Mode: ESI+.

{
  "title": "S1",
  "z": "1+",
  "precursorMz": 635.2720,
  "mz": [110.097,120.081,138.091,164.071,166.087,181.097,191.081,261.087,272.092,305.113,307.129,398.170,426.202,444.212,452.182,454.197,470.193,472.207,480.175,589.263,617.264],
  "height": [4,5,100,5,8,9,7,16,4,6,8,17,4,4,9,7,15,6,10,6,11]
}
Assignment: Ion C33H39N4O9+, likely [M+H]+ of C33H38N4O9; structure open. Likely class: Tetrapyrroles and derivatives. Confidence 0.93. tR 5.0 min.
Peak formulas, by exact mass: m/z 110.097 C7H12N+ | m/z 120.081 C8H10N+ | m/z 138.091 C8H12NO+ | m/z 164.071 C9H10NO2+ | m/z 166.087 C9H12NO2+ | m/z 181.097 C9H13N2O2+ | m/z 191.081 C10H11N2O2+ | m/z 261.087 C13H13N2O4+ | m/z 272.092 C15H14NO4+ | m/z 305.113 C15H17N2O5+ | m/z 307.129 C15H19N2O5+ | m/z 398.170 C21H24N3O5+ | m/z 426.202 C23H28N3O5+ | m/z 444.212 C23H30N3O6+ | m/z 452.182 C24H26N3O6+ | m/z 454.197 C24H28N3O6+ | m/z 470.193 C24H28N3O7+ | m/z 472.207 C24H30N3O7+ | m/z 480.175 C25H26N3O7+ | m/z 589.263 C32H37N4O7+ loss of CH2O2 | m/z 617.264 C33H37N4O8+ loss of H2O

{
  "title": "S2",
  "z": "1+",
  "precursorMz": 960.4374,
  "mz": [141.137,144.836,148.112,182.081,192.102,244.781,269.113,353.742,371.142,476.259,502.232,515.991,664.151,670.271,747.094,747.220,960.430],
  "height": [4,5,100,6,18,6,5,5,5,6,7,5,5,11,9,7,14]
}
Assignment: No annotation. tR 5.0 min.

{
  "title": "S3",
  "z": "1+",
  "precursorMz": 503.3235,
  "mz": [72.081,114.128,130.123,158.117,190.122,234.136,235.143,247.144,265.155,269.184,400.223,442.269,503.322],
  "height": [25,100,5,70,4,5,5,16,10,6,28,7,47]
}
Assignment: Ion C27H43N4O5+, likely [M+H]+ of C27H42N4O5; structure open. Confidence 0.92. tR 5.1 min.
Peak formulas, by exact mass: m/z 72.081 C4H10N+ | m/z 114.128 C7H16N+ | m/z 130.123 C7H16NO+ | m/z 158.117 C8H16NO2+ | m/z 235.143 C13H19N2O2+ | m/z 247.144 C14H19N2O2+ | m/z 265.155 C14H21N2O3+ | m/z 400.223 C22H30N3O4+ | m/z 442.269 C25H36N3O4+ loss of C2H7NO | m/z 503.322 precursor

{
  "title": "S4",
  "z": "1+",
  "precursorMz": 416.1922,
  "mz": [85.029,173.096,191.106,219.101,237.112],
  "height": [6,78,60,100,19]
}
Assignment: Ion C19H30NO9+, likely [M+NH4]+ of C19H26O9; structure open. Confidence 0.98. tR 5.2 min.
Peak formulas, by exact mass: m/z 85.029 C4H5O2+ | m/z 173.096 C12H13O+ | m/z 191.106 C12H15O2+ | m/z 219.101 C13H15O3+ | m/z 237.112 C13H17O4+

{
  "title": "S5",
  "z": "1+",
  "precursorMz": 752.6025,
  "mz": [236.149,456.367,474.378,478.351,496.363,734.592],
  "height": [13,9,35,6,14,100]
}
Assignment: Ion C44H82NO8+; neutral C44H81NO8, RDBE 5; structure open. tR 8.3 min.
Peak formulas, by exact mass: m/z 236.149 C10H22NO5+ | m/z 456.367 C26H50NO5+ | m/z 474.378 C26H52NO6+ | m/z 496.363 C28H50NO6+ | m/z 734.592 C44H80NO7+ loss of H2O

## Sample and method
Organism or sample type: Zamia pumila
Instrument: Orbitrap Fusion
Sample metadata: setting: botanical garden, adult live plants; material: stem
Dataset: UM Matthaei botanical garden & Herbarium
Keywords: Plant peptides
Accession: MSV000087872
